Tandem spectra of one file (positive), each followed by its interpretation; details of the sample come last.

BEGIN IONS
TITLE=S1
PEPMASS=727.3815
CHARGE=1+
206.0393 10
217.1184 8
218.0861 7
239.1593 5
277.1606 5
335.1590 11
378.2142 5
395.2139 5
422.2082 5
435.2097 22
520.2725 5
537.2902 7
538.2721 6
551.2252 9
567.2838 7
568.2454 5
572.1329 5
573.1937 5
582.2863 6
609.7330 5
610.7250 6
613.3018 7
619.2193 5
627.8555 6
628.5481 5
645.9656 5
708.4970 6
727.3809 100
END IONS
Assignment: The ion is C39H55N2O11+. This ion alone may not settle the call. Retention 9.3 min.
Peaks: 217.1184 = C9H17N2O4+; 239.1593 = C9H23N2O5+; 277.1606 = C20H21O+; 335.1590 = C17H23N2O5+; 435.2097 = C22H31N2O7+; 537.2902 = C31H41N2O6+; 613.3018 = C34H45O10+; 727.3809 = C39H55N2O11+ (precursor)

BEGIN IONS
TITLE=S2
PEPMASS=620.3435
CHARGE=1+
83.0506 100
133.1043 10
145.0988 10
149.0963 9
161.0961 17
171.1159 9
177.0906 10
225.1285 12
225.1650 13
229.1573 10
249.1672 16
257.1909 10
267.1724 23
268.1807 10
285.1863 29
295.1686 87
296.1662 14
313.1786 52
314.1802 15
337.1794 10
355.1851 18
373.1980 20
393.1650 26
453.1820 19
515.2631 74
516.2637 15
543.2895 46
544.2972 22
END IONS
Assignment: The ion is C33H50NO10+. Likely class: Prenol lipids. Retention 9.5 min.
Peaks: 83.0506 = C5H7O+; 149.0963 = C10H13O+; 161.0961 = C11H13O+; 171.1159 = C13H15+; 177.0906 = C11H13O2+; 225.1285 = C16H17O+; 225.1650 = C17H21+; 229.1573 = C16H21O+; 249.1672 = C12H25O5+; 257.1909 = C18H25O+; 267.1724 = C19H23O+; 285.1863 = C19H25O2+; 295.1686 = C20H23O2+; 296.1662 = C19H22NO2+; 313.1786 = C20H25O3+; 337.1794 = C22H25O3+; 373.1980 = C22H29O5+; 515.2631 = C29H39O8+; 543.2895 = C31H43O8+

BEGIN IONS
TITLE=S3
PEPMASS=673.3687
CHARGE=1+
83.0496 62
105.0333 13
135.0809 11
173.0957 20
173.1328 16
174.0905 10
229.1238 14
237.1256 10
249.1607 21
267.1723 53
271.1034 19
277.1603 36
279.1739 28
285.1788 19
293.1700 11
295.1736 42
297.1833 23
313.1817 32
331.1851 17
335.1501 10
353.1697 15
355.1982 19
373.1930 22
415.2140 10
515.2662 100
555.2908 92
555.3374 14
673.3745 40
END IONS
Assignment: The ion is C36H53N2O10+. This ion alone may not settle the call. Retention 9.8 min.
Peaks: 83.0496 = C5H7O+; 105.0333 = C7H5O+; 135.0809 = C9H11O+; 173.0957 = C12H13O+; 173.1328 = C13H17+; 174.0905 = C11H12NO+; 229.1238 = C15H17O2+; 271.1034 = C9H19O9+; 277.1603 = C20H21O+; 279.1739 = C20H23O+; 285.1788 = C14H25N2O4+; 293.1700 = C12H25N2O6+; 295.1736 = C13H27O7+; 331.1851 = C15H27N2O6+; 353.1697 = C17H25N2O6+; 415.2140 = C24H31O6+; 515.2662 = C29H39O8+; 555.3374 = C32H47N2O6+; 673.3745 = C36H53N2O10+ (precursor)

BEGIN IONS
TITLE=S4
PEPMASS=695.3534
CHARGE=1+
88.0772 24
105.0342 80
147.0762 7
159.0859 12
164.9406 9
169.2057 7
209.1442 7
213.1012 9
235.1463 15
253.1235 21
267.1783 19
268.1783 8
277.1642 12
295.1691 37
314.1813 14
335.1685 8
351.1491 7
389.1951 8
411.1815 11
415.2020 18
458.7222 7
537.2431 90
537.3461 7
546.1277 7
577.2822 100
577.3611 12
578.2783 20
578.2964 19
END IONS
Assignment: The ion is C38H51N2O10+. This ion alone may not settle the call. Retention 9.9 min.
Peaks: 88.0772 = C4H10NO+; 105.0342 = C7H5O+; 147.0762 = C5H11N2O3+; 213.1012 = C13H13N2O+; 253.1235 = C17H17O2+; 267.1783 = C12H27O6+; 277.1642 = C13H25O6+; 295.1691 = C20H23O2+; 314.1813 = C12H28NO8+; 335.1685 = C15H27O8+; 351.1491 = C24H19N2O+; 411.1815 = C24H27O6+; 577.2822 = C34H41O8+; 577.3611 = C35H49N2O5+; 578.2783 = C33H40NO8+; 578.2964 = C30H44NO10+

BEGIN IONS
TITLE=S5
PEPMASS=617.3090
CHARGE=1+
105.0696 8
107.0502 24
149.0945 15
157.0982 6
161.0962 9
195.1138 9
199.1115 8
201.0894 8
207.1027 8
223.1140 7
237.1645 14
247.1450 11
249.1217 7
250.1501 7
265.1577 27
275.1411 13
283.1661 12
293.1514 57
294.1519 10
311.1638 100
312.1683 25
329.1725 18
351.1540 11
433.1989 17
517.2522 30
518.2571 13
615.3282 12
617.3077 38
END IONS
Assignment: Likely formula C35H46O8 ([M+Na]+, ion C35H46NaO8+). Likely class: Prenol lipids. This ion alone may not settle the call. Retention 10.2 min.
Peaks: 105.0696 = C8H9+; 107.0502 = C7H7O+; 161.0962 = C11H13O+; 199.1115 = C14H15O+; 207.1027 = C12H15O3+; 237.1645 = C18H21+; 249.1217 = C16H18NaO+; 351.1540 = C20H24NaO4+; 617.3077 = C35H46NaO8+ (precursor)

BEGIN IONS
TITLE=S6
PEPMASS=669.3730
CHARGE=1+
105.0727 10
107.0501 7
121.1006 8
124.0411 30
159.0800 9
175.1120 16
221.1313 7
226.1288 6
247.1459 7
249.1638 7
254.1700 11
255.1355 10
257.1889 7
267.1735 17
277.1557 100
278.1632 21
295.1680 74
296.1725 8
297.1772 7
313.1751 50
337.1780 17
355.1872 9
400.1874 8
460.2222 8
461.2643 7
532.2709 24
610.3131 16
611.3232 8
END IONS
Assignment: The ion is C37H53N2O9+. This ion alone may not settle the call. Retention 10.4 min.
Peaks: 107.0501 = C7H7O+; 121.1006 = C9H13+; 159.0800 = C11H11O+; 175.1120 = C12H15O+; 221.1313 = C17H17+; 226.1288 = C8H20NO6+; 249.1638 = C19H21+; 257.1889 = C18H25O+; 267.1735 = C19H23O+; 313.1751 = C15H25N2O5+; 611.3232 = C35H47O9+

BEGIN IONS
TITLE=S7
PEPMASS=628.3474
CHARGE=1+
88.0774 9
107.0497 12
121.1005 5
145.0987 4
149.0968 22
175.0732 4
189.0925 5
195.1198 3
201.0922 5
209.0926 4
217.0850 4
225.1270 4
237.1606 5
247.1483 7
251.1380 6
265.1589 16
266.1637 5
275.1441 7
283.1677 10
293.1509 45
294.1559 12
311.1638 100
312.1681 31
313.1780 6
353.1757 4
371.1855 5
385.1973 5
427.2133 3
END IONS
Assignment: Likely formula C35H46O9 ([M+NH4]+, ion C35H50NO9+). Likely class: Prenol lipids. Retention 10.4 min.
Peaks: 107.0497 = C7H7O+; 121.1005 = C9H13+; 149.0968 = C10H13O+; 189.0925 = C12H13O2+; 201.0922 = C13H13O2+; 225.1270 = C16H17O+; 237.1606 = C18H21+; 247.1483 = C19H19+; 265.1589 = C19H21O+; 275.1441 = C20H19O+; 283.1677 = C19H23O2+; 293.1509 = C20H21O2+; 311.1638 = C20H23O3+; 313.1780 = C20H25O3+; 371.1855 = C22H27O5+; 385.1973 = C23H29O5+

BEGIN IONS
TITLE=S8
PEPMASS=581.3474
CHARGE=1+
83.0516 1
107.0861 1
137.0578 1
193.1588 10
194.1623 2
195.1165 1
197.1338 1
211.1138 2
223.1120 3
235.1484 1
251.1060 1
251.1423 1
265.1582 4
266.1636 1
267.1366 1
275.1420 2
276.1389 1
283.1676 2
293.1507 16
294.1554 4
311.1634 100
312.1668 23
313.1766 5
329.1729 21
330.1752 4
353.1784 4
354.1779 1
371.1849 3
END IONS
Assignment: The ion is C35H49O7+. Retention 10.8 min.
Peaks: 193.1588 = C13H21O+; 293.1507 = C20H21O2+; 311.1634 = C20H23O3+; 313.1766 = C20H25O3+; 329.1729 = C20H25O4+

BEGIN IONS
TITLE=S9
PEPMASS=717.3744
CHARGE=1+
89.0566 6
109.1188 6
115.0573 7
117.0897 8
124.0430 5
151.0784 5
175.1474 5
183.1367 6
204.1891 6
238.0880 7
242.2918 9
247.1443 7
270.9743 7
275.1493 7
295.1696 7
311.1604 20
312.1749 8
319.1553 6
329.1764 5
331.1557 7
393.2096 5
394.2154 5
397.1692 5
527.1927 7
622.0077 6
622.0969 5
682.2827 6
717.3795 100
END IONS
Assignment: The ion is C41H53N2O9+. This ion alone may not settle the call. Retention 11.6 min.
Peaks: 117.0897 = C6H13O2+; 175.1474 = C13H19+; 183.1367 = C11H19O2+; 238.0880 = C15H12NO2+; 247.1443 = C14H19N2O2+; 275.1493 = C13H23O6+; 295.1696 = C20H23O2+; 312.1749 = C23H22N+; 319.1553 = C18H23O5+; 394.2154 = C28H28NO+; 717.3795 = C41H53N2O9+ (precursor)

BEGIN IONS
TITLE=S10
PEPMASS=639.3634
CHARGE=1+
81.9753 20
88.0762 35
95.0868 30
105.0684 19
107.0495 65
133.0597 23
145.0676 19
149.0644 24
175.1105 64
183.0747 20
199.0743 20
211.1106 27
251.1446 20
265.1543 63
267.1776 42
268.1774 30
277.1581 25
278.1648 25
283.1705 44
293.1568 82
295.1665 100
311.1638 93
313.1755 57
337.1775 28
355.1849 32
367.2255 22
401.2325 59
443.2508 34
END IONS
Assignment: The ion is C36H51N2O8+. This ion alone may not settle the call. Retention 11.8 min.
Peaks: 88.0762 = C4H10NO+; 95.0868 = C7H11+; 105.0684 = C8H9+; 107.0495 = C7H7O+; 133.0597 = C4H9N2O3+; 175.1105 = C12H15O+; 183.0747 = C8H11N2O3+; 199.0743 = C13H11O2+; 211.1106 = C15H15O+; 251.1446 = C18H19O+; 265.1543 = C14H21N2O3+; 267.1776 = C12H27O6+; 277.1581 = C20H21O+; 283.1705 = C19H23O2+; 293.1568 = C13H25O7+; 311.1638 = C20H23O3+; 355.1849 = C17H27N2O6+; 401.2325 = C24H33O5+; 443.2508 = C25H35N2O5+

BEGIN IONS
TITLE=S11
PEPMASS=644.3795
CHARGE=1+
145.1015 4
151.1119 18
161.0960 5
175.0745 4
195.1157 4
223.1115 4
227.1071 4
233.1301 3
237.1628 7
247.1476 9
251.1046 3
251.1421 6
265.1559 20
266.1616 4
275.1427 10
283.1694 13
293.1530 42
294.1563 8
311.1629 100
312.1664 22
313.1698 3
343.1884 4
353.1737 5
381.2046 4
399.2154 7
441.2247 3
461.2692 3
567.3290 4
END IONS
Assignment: Likely formula C36H50O9 ([M+NH4]+, ion C36H54NO9+). Likely class: Prenol lipids. Retention 11.8 min.
Peaks: 145.1015 = C11H13+; 151.1119 = C10H15O+; 161.0960 = C11H13O+; 175.0745 = C11H11O2+; 195.1157 = C15H15+; 223.1115 = C16H15O+; 227.1071 = C15H15O2+; 237.1628 = C18H21+; 247.1476 = C19H19+; 251.1421 = C18H19O+; 265.1559 = C19H21O+; 275.1427 = C20H19O+; 283.1694 = C19H23O2+; 293.1530 = C20H21O2+; 311.1629 = C20H23O3+; 353.1737 = C22H25O4+; 381.2046 = C24H29O4+; 399.2154 = C24H31O5+; 567.3290 = C34H47O7+

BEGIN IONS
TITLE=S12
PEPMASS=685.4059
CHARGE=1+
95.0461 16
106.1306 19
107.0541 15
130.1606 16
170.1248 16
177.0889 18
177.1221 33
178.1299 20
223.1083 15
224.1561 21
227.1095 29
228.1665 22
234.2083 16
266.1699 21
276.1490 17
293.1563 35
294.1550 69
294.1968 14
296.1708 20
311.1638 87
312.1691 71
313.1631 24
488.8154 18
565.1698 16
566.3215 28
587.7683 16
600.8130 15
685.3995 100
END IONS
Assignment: The ion is C38H57N2O9+. This ion alone may not settle the call. Retention 11.8 min.
Peaks: 130.1606 = C8H20N+; 177.0889 = C11H13O2+; 177.1221 = C7H17N2O3+; 223.1083 = C11H15N2O3+; 227.1095 = C8H19O7+; 294.1550 = C12H24NO7+; 296.1708 = C12H26NO7+; 311.1638 = C20H23O3+; 566.3215 = C37H44NO4+; 685.3995 = C38H57N2O9+ (precursor)

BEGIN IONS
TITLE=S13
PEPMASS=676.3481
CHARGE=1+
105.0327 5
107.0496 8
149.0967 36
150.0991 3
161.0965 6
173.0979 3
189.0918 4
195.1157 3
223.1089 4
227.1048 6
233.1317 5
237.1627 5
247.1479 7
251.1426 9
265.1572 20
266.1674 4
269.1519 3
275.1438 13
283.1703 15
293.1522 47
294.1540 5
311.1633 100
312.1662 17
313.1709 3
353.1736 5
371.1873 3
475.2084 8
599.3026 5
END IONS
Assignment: Likely formula C39H46O9 ([M+NH4]+, ion C39H50NO9+). Likely class: Prenol lipids. Retention 11.9 min.
Peaks: 105.0327 = C7H5O+; 107.0496 = C7H7O+; 149.0967 = C10H13O+; 161.0965 = C11H13O+; 223.1089 = C16H15O+; 227.1048 = C15H15O2+; 233.1317 = C18H17+; 237.1627 = C18H21+; 247.1479 = C19H19+; 251.1426 = C18H19O+; 265.1572 = C19H21O+; 275.1438 = C20H19O+; 283.1703 = C19H23O2+; 293.1522 = C20H21O2+; 311.1633 = C20H23O3+; 353.1736 = C22H25O4+; 475.2084 = C29H31O6+; 599.3026 = C37H43O7+

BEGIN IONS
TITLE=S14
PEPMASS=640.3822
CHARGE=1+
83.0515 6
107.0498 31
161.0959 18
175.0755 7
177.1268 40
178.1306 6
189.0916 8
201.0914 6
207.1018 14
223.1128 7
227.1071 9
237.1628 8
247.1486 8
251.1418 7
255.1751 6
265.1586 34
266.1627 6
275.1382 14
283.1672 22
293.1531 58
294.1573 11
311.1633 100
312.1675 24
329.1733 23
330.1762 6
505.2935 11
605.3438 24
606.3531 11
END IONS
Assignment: Likely formula C37H50O8 ([M+NH4]+, ion C37H54NO8+). Likely class: Prenol lipids. Retention 11.9 min.
Peaks: 107.0498 = C7H7O+; 161.0959 = C11H13O+; 175.0755 = C11H11O2+; 177.1268 = C12H17O+; 189.0916 = C12H13O2+; 201.0914 = C13H13O2+; 207.1018 = C12H15O3+; 223.1128 = C16H15O+; 227.1071 = C15H15O2+; 237.1628 = C18H21+; 247.1486 = C19H19+; 251.1418 = C18H19O+; 255.1751 = C18H23O+; 265.1586 = C19H21O+; 283.1672 = C19H23O2+; 293.1531 = C20H21O2+; 311.1633 = C20H23O3+; 329.1733 = C20H25O4+; 505.2935 = C32H41O5+; 605.3438 = C37H49O7+

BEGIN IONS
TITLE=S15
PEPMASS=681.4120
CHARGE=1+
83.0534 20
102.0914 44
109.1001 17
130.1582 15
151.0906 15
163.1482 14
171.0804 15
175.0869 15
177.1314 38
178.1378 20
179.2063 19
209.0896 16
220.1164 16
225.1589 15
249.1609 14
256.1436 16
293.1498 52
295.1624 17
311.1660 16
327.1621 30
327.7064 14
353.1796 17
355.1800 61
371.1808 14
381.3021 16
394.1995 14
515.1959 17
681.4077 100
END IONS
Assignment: The ion is C39H57N2O8+. This ion alone may not settle the call. Retention 12.0 min.
Peaks: 102.0914 = C5H12NO+; 109.1001 = C8H13+; 130.1582 = C8H20N+; 163.1482 = C12H19+; 171.0804 = C12H11O+; 175.0869 = C10H11N2O+; 220.1164 = C9H18NO5+; 225.1589 = C12H21N2O2+; 355.1800 = C24H23N2O+; 394.1995 = C24H28NO4+; 681.4077 = C39H57N2O8+ (precursor)

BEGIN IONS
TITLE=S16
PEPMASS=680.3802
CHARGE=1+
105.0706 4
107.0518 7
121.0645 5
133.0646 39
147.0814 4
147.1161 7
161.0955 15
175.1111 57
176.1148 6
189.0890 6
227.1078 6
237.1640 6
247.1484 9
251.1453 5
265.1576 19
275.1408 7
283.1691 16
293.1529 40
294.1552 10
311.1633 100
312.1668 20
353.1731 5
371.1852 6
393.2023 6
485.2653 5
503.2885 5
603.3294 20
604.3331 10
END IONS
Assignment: Likely formula C39H50O9 ([M+NH4]+, ion C39H54NO9+). Likely class: Prenol lipids. Retention 12.6 min.
Peaks: 105.0706 = C8H9+; 121.0645 = C8H9O+; 133.0646 = C9H9O+; 147.0814 = C10H11O+; 147.1161 = C11H15+; 161.0955 = C11H13O+; 175.1111 = C12H15O+; 189.0890 = C12H13O2+; 227.1078 = C15H15O2+; 237.1640 = C18H21+; 247.1484 = C19H19+; 251.1453 = C18H19O+; 265.1576 = C19H21O+; 275.1408 = C20H19O+; 283.1691 = C19H23O2+; 293.1529 = C20H21O2+; 311.1633 = C20H23O3+; 353.1731 = C22H25O4+; 371.1852 = C22H27O5+; 393.2023 = C25H29O4+; 485.2653 = C32H37O4+; 603.3294 = C37H47O7+

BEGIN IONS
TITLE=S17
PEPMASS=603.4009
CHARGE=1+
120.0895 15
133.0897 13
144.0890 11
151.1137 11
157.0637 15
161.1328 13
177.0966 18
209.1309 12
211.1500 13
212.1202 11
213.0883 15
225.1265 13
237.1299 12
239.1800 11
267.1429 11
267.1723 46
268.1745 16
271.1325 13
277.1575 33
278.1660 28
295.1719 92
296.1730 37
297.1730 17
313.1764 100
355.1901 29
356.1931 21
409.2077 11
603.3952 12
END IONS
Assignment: The ion is C34H55N2O7+. This ion alone may not settle the call. Retention 12.7 min.
Peaks: 157.0637 = C11H9O+; 161.1328 = C12H17+; 209.1309 = C16H17+; 211.1500 = C16H19+; 225.1265 = C16H17O+; 239.1800 = C18H23+; 267.1429 = C11H23O7+; 271.1325 = C17H19O3+; 277.1575 = C20H21O+; 355.1901 = C22H27O4+; 603.3952 = C34H55N2O7+ (precursor)

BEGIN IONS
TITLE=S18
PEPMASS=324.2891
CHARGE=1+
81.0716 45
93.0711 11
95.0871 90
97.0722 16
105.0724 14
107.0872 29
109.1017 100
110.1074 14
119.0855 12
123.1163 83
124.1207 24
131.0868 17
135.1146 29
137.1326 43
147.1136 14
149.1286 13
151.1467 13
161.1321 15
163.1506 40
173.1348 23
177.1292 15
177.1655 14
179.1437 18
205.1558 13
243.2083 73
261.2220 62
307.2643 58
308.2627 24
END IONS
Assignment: Likely formula C20H34O2 ([M+NH4]+, ion C20H38NO2+). Retention 13.6 min.
Peaks: 93.0711 = C7H9+; 95.0871 = C7H11+; 107.0872 = C8H11+; 109.1017 = C8H13+; 119.0855 = C9H11+; 123.1163 = C9H15+; 131.0868 = C10H11+; 137.1326 = C10H17+; 151.1467 = C11H19+; 161.1321 = C12H17+; 177.1655 = C13H21+; 179.1437 = C12H19O+; 243.2083 = C18H27+; 261.2220 = C18H29O+; 307.2643 = C20H35O2+

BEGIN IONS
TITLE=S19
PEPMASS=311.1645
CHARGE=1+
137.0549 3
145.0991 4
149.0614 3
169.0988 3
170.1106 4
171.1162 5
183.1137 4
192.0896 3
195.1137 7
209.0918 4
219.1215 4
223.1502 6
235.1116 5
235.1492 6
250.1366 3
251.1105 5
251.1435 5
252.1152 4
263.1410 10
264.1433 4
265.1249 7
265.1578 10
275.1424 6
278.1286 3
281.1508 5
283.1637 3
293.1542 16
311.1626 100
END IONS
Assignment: The ion is C20H23O3+. Retention 14.3 min.
Peaks: 145.0991 = C11H13+; 171.1162 = C13H15+; 223.1502 = C17H19+; 235.1116 = C17H15O+; 235.1492 = C18H19+; 251.1435 = C18H19O+; 263.1410 = C19H19O+; 265.1249 = C18H17O2+; 265.1578 = C19H21O+; 275.1424 = C20H19O+; 281.1508 = C19H21O2+; 293.1542 = C20H21O2+; 311.1626 = C20H23O3+ (precursor)

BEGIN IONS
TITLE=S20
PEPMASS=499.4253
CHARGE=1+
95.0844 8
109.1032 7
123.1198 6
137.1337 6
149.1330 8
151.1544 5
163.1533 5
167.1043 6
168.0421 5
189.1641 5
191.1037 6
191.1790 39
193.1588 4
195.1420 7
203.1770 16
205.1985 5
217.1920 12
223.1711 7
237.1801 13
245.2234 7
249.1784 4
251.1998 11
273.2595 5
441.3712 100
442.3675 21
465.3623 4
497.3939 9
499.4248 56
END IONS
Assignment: The ion is C32H55N2O2+. This ion alone may not settle the call. Retention 15.2 min.
Peaks: 95.0844 = C7H11+; 137.1337 = C10H17+; 149.1330 = C11H17+; 168.0421 = C11H6NO+; 189.1641 = C14H21+; 191.1790 = C14H23+; 193.1588 = C13H21O+; 223.1711 = C14H23O2+; 251.1998 = C16H27O2+; 273.2595 = C20H33+; 441.3712 = C30H49O2+; 442.3675 = C29H48NO2+; 499.4248 = C32H55N2O2+ (precursor)

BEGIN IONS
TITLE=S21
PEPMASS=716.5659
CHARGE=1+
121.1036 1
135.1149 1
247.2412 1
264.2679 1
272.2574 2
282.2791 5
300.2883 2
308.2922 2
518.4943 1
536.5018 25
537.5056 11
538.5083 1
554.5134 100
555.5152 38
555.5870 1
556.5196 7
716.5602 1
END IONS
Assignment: The ion is C40H78NO9+. Retention 15.4 min.
Peaks: 282.2791 = C18H36NO+; 536.5018 = C34H66NO3+; 554.5134 = C34H68NO4+; 716.5602 = C40H78NO9+ (precursor)

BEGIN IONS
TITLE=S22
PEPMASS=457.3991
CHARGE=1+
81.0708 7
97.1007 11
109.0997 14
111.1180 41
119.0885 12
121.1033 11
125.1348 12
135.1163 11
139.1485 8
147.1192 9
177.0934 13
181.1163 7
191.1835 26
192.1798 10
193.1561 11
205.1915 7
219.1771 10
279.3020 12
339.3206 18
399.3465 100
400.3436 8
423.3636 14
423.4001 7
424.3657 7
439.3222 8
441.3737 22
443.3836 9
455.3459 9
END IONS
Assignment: The ion is C26H53N2O4+. This ion alone may not settle the call. Retention 15.9 min.
Peaks: 81.0708 = C6H9+; 97.1007 = C7H13+; 109.0997 = C8H13+; 111.1180 = C8H15+; 135.1163 = C10H15+; 139.1485 = C10H19+; 181.1163 = C6H17N2O4+; 205.1915 = C10H25N2O2+; 279.3020 = C20H39+; 399.3465 = C24H47O4+; 400.3436 = C23H46NO4+; 443.3836 = C25H51N2O4+

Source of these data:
Instrument: Maxis II q-TOF
Preparation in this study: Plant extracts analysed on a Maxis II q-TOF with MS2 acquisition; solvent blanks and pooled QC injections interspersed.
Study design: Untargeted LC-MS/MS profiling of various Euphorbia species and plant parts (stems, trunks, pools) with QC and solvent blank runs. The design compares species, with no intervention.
Run type: pooled QC
Study: Various plant parts
MassIVE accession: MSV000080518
